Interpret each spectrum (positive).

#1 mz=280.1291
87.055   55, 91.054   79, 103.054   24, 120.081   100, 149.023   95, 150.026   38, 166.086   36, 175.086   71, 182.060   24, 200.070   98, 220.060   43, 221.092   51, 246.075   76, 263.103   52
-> Level 3: C13H17N3O4 | [M+H]+ | asparaginyl-phenylalanine or isomer | NC(=O)CC(N)C(=O)NC(Cc1ccccc1)C(=O)O. Observed at 187 s.
Peaks: 263.103: C13H15N2O4+ loss of NH3 | 221.092: C11H13N2O3+ loss of C2H5NO | 200.070: C12H10NO2+ loss of CH8N2O2 | 182.060: C12H8NO+ loss of CH10N2O3 | 175.086: C10H11N2O+ | 166.086: C9H12NO2+ | 149.023: C8H5O3+ | 120.081: C8H10N+ | 103.054: C8H7+ | 91.054: C7H7+ | 87.055: C3H7N2O+

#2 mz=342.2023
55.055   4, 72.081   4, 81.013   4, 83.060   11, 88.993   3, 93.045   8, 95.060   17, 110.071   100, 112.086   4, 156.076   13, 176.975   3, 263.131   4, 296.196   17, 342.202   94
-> Likely formula C16H27N3O5 ([M+H]+, ion C16H28N3O5+). Observed at 187 s.
Ranked candidates for C16H27N3O5 [M+H]+: O=C(CC(O)CCCCCCCO)NC(Cc1cnc[nH]1)C(=O)O (in silico) 16% | something else 84%
Peaks: 342.202: C16H28N3O5+ precursor | 296.196: C15H26N3O3+ loss of CH2O2 | 156.076: C6H10N3O2+ | 112.086: C5H10N3+ | 110.071: C5H8N3+ | 95.060: C5H7N2+ | 93.045: C5H5N2+ | 83.060: C4H7N2+ | 72.081: C4H10N+ | 55.055: C4H7+

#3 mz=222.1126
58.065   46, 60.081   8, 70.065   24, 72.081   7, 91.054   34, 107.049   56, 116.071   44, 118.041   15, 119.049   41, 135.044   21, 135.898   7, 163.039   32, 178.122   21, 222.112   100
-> Composition C12H16NO3+; not identified further. Observed at 187 s.
Peaks: 222.112: C12H16NO3+ precursor | 178.122: C11H16NO+ loss of CO2 | 163.039: C9H7O3+ loss of C3H9N | 135.044: C8H7O2+ loss of C4H9NO | 119.049: C8H7O+ | 118.041: C8H6O+• | 116.071: C5H10NO2+ | 107.049: C7H7O+ | 91.054: C7H7+ | 72.081: C4H10N+ | 70.065: C4H8N+ | 60.081: C3H10N+ | 58.065: C3H8N+

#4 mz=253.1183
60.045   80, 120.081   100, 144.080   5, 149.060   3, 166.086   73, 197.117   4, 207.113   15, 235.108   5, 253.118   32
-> Formula C12H16N2O4, ion [M+H]+. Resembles Ser-phe (C(Cc1ccccc1)(NC(=O)C(N)CO)C(=O)O) but not peak for peak; possibly an isomer. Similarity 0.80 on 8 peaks. Observed at 185 s.
Peaks: 253.118: C12H17N2O4+ precursor | 235.108: C12H15N2O3+ loss of H2O | 207.113: C11H15N2O2+ loss of CH2O2 | 166.086: C9H12NO2+ loss of C3H5NO2 | 149.060: C9H9O2+ | 144.080: C10H10N+ | 120.081: C8H10N+ | 60.045: C2H6NO+

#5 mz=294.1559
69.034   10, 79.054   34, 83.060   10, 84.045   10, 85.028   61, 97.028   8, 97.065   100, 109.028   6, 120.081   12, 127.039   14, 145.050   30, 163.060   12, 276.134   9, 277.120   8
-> Likely formula C12H20O7 ([M+NH4]+, ion C12H24NO7+). Observed at 182 s.
Ranked candidates for C12H20O7 [M+NH4]+: O=C1CCC(OC2OC(CO)C(O)C(O)C2O)CC1 7% | OCC1OC(OC2CC=CCC2O)C(O)C(O)C1O (in silico) 6% | something else 87%
Peaks: 163.060: C6H11O5+ | 145.050: C6H9O4+ | 127.039: C6H7O3+ | 109.028: C6H5O2+ | 97.065: C6H9O+ | 97.028: C5H5O2+ | 85.028: C4H5O2+ | 79.054: C6H7+ | 69.034: C4H5O+

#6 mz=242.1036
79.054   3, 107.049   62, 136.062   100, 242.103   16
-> Likely formula C12H11N5O ([M+H]+, ion C12H12N5O+). Observed at 192 s.
Peaks: 242.103: C12H12N5O+ precursor | 136.062: C5H6N5+ | 107.049: C7H7O+

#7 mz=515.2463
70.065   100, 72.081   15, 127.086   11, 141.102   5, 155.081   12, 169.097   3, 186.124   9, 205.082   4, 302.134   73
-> Likely formula C21H34N6O9 ([M+H]+, ion C21H35N6O9+). Observed at 186 s.
Ranked candidates for C21H34N6O9 [M+H]+: CC(C)C(NC(=O)C(N)CC(N)=O)C(=O)N1CCCC1C(=O)NCC(=O)NC(CCC(=O)O)C(=O)O (in silico) 21% | something else 79%
Peaks: 302.134: C12H20N3O6+ | 186.124: C8H16N3O2+ | 155.081: C7H11N2O2+ | 141.102: C7H13N2O+ | 127.086: C6H11N2O+ | 72.081: C4H10N+ | 70.065: C4H8N+

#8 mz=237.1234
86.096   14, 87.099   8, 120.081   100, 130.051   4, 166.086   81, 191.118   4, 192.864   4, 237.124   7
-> Likely formula C12H16N2O3 ([M+H]+, ion C12H17N2O3+). Observed at 191 s.
Ranked candidates for C12H16N2O3 [M+H]+: Ala-phe, CC(N)C(=O)NC(Cc1ccccc1)C(=O)O 30% | something else 70%
Peaks: 237.124: C12H17N2O3+ precursor | 191.118: C11H15N2O+ loss of CH2O2 | 166.086: C9H12NO2+ loss of C3H5NO | 130.051: C5H8NO3+ | 120.081: C8H10N+ | 86.096: C5H12N+

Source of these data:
Sample origin: Mus musculus
Instrument: Q Exactive
Data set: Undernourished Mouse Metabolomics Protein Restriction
